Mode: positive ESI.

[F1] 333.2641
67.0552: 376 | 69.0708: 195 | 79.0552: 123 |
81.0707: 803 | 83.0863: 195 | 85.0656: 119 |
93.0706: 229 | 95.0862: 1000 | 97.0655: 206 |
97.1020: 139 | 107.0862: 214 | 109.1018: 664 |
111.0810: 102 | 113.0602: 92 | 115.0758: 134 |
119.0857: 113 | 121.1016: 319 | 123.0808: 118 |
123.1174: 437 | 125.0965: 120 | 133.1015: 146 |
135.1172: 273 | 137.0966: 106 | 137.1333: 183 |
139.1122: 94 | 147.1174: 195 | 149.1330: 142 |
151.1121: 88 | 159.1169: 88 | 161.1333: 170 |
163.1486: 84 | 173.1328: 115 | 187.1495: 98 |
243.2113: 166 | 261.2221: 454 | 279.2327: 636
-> Level 3: related to FA 18:1;O2, with +H2O (+18.0106 Da). Ion formula C18H37O5+. Likely change: water added: a hydrated form, or a less dehydrated ion of the same compound. The formula is firmer than the structure. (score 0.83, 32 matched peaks). tR 774 s.

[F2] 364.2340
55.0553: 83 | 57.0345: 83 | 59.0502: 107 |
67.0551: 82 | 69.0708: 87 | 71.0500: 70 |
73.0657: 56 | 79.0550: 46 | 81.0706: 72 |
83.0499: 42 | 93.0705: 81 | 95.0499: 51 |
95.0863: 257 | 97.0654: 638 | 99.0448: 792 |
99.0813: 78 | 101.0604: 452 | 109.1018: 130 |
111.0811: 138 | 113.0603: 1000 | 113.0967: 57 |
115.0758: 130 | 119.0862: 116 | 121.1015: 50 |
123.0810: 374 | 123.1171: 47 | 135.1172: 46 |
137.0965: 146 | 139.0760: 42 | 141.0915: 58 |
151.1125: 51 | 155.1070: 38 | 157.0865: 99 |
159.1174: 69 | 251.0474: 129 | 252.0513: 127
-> C17H34NO7+; most likely C17H30O7 as [M+NH4]+. No structure assigned. (p = 0.96). tR 776 s.

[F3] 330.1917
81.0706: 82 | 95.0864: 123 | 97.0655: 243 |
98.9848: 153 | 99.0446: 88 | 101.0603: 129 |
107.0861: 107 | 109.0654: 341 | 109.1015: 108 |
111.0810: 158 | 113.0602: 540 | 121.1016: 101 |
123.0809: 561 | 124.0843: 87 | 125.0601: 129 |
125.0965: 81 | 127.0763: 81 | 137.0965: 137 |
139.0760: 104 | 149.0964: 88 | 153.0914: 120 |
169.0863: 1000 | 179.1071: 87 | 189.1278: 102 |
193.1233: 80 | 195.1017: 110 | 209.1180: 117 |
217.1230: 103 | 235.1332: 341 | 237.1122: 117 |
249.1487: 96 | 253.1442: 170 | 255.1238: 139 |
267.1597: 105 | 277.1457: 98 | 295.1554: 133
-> C16H28NO6+; most likely C16H24O6 as [M+NH4]+. No structure assigned. (p = 0.96). tR 760 s.

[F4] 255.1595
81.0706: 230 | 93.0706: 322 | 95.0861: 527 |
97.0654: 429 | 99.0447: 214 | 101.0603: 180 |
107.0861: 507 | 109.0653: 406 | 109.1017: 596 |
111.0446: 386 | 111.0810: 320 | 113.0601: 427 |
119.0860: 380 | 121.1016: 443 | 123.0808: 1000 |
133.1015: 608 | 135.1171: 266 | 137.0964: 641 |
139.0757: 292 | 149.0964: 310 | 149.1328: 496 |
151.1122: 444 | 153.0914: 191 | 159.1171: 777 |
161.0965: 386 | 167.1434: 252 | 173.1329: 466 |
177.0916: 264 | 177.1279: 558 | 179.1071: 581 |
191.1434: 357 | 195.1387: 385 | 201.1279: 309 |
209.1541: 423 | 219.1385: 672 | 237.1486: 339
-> Level 3: related to the [M+H-H2O]+ ion of Dihydroartemisinin, CC1CCC2C(C)C(O)OC3OC4(C)CCC1C32OO4, with -C (-12.0000 Da). Ion formula C14H23O4+. The formula is firmer than the structure. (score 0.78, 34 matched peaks). tR 760 s.

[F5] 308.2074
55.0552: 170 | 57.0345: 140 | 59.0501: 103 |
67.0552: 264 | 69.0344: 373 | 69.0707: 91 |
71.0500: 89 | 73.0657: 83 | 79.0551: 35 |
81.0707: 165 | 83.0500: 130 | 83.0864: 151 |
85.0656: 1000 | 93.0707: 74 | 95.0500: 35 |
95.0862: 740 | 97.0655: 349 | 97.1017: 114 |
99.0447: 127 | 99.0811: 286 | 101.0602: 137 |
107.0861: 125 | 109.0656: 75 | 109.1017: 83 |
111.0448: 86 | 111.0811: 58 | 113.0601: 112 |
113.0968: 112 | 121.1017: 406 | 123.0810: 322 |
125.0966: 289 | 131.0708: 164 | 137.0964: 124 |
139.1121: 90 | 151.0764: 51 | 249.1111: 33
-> C14H30NO6+; most likely C14H26O6 as [M+NH4]+. No structure assigned. (p = 0.98). tR 775 s.

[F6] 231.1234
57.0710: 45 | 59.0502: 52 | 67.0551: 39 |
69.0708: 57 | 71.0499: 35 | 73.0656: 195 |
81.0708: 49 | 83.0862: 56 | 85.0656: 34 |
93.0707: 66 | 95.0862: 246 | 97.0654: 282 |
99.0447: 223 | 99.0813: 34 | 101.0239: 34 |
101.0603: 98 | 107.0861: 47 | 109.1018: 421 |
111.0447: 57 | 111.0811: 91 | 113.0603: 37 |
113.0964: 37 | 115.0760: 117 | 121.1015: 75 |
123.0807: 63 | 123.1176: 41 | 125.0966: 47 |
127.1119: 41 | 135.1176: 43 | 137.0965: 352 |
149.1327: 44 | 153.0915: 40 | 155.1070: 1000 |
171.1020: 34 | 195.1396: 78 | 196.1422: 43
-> Ion formula probably C11H19O5+. (p = 0.56). tR 773 s.

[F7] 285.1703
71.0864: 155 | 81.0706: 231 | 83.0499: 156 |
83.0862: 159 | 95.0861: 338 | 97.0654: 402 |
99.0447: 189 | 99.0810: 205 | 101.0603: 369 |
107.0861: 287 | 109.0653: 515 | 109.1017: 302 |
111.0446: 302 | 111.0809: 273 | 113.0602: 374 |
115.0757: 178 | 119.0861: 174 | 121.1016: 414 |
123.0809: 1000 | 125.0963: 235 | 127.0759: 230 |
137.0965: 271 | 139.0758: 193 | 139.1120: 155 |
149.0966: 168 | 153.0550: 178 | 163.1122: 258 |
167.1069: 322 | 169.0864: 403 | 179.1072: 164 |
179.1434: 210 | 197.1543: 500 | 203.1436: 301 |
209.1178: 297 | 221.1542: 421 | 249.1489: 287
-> Composition C15H25O5+; not identified further. (p = 1.00). tR 770 s.

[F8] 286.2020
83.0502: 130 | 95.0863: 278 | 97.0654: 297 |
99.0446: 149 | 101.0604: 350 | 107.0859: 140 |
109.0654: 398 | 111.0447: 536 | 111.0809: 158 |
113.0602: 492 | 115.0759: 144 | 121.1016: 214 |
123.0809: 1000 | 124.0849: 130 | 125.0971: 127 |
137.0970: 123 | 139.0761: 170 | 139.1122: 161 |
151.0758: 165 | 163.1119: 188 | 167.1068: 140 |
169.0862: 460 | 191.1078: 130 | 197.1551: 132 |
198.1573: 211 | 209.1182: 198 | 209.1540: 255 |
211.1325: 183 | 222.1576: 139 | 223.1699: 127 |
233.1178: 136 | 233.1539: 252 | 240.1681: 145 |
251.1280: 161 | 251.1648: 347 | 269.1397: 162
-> C15H28NO4+; most likely C15H24O4 as [M+NH4]+. No structure assigned. (p = 0.92). tR 767 s.

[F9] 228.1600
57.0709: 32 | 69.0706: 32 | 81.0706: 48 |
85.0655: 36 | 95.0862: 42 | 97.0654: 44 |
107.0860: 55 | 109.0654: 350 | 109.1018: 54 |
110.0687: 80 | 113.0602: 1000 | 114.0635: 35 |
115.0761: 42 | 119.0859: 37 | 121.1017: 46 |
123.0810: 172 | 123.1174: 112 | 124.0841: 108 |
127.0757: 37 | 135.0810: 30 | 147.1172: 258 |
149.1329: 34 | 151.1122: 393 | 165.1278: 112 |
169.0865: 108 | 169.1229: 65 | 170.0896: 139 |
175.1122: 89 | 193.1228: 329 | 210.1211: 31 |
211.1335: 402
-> Composition C12H22NO3+; not identified further. (p = 1.00). tR 767 s.

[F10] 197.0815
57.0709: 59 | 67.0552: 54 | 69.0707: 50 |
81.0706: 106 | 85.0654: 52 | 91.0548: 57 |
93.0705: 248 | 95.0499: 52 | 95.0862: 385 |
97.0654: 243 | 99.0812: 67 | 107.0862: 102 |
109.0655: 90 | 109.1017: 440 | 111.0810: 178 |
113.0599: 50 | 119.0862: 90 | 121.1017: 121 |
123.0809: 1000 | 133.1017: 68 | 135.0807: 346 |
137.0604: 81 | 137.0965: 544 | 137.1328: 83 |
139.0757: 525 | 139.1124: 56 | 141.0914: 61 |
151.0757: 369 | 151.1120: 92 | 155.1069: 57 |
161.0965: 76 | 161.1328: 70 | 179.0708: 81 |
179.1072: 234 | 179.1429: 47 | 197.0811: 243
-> Composition C10H13O4+; not identified further. (p = 1.00). tR 772 s.

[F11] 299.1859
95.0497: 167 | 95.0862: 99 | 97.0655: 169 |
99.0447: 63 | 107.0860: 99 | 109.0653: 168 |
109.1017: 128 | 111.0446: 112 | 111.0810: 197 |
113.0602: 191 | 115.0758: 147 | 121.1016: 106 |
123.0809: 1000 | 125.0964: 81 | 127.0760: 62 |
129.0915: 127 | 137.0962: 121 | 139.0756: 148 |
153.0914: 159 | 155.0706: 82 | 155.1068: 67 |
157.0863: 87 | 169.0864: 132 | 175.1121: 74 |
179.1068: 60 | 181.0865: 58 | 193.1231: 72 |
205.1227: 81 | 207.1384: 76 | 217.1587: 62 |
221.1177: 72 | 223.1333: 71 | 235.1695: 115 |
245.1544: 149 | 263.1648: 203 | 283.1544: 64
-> Composition C16H27O5+; not identified further. (p = 0.93). tR 766 s.

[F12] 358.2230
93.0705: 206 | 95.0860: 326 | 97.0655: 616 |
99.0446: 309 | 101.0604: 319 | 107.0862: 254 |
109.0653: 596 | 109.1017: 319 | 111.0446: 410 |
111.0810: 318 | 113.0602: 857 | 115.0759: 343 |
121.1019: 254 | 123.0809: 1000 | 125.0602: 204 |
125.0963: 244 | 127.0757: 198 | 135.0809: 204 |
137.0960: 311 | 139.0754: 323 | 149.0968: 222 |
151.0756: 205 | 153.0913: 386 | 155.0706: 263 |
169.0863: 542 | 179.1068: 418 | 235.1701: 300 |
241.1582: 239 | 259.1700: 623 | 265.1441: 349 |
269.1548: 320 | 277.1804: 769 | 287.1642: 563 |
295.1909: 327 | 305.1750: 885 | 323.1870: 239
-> C18H32NO6+; most likely C18H28O6 as [M+NH4]+. No structure assigned. (p = 0.96). tR 762 s.

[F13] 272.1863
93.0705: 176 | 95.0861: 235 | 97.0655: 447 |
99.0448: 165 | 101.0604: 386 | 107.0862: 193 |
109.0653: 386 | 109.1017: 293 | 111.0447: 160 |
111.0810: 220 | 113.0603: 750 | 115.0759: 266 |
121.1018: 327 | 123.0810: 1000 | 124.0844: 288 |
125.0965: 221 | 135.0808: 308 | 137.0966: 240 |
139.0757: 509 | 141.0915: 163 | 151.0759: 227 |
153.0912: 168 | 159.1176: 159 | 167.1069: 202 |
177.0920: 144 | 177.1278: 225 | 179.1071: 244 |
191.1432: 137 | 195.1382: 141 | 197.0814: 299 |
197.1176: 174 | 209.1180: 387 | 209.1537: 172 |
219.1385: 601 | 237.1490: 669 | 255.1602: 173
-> C14H26NO4+; most likely C14H22O4 as [M+NH4]+. No structure assigned. (p = 0.94). tR 771 s.

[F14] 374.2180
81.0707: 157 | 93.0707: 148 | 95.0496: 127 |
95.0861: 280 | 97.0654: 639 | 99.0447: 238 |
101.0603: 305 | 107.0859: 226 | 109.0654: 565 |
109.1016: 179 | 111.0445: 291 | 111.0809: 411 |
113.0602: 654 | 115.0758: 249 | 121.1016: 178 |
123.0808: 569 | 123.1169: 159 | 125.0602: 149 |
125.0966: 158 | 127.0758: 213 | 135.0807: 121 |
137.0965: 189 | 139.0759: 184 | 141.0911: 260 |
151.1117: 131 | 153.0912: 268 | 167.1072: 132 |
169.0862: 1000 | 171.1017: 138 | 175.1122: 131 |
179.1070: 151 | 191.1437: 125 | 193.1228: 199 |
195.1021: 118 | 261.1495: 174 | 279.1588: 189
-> Composition C18H32NO7+; not identified further. (p = 0.93). tR 765 s.

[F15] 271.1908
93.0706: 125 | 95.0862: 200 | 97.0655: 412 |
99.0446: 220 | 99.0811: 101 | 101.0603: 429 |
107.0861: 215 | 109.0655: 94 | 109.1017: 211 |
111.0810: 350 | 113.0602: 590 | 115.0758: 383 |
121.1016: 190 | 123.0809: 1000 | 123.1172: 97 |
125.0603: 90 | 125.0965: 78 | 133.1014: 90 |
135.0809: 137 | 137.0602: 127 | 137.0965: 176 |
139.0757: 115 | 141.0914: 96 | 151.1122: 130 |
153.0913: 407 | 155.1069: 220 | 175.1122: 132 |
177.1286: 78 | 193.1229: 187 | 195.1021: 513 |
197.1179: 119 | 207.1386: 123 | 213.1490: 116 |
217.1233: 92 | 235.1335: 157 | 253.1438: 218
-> C15H27O4+; most likely C15H26O4 as [M+H]+. No structure assigned. (p = 0.95). tR 769 s.

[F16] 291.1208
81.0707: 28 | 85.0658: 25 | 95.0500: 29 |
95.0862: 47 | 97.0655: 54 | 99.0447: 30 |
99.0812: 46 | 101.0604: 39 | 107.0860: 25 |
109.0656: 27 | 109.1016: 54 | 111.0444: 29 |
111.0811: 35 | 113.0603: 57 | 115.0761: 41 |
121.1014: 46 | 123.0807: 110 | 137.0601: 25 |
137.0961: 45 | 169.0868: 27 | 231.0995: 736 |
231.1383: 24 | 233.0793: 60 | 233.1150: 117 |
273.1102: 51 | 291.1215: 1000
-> C14H20NaO5+; most likely C14H20O5 as [M+Na]+. No structure assigned. (p = 0.94). tR 772 s.

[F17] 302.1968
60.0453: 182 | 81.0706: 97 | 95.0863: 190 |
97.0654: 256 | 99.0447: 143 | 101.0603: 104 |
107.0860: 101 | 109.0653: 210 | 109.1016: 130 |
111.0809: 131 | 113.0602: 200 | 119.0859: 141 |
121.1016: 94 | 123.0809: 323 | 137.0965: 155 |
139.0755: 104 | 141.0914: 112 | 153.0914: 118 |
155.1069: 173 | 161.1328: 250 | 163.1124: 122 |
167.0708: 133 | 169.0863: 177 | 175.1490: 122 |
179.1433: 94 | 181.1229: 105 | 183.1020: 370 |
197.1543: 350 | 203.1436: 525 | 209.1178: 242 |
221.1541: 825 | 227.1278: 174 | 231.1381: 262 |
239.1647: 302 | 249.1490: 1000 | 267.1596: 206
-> C15H28NO5+; most likely C15H24O5 as [M+NH4]+. No structure assigned. (p = 0.90). tR 759 s.

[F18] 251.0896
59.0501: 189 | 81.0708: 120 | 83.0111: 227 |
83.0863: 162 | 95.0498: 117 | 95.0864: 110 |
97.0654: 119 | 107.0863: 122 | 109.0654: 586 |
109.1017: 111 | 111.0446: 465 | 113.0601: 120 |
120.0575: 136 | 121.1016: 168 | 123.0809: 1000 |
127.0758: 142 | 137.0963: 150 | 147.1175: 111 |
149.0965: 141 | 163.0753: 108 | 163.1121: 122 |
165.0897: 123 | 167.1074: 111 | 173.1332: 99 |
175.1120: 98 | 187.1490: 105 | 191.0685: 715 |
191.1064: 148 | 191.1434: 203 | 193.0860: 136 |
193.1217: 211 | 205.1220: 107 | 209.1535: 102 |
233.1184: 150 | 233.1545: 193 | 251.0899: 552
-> C11H16NaO5+; most likely C11H16O5 as [M+Na]+. No structure assigned. (p = 0.91). tR 767 s.

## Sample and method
Source given for the study: C57BL/6
Instrument: Q-Exactive
Preparation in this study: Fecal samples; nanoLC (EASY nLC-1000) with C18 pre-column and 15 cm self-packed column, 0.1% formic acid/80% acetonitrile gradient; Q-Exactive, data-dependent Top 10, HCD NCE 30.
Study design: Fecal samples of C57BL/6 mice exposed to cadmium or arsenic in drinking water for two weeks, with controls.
Sample: method: nanoLC Q-Exactive positive DDA
Data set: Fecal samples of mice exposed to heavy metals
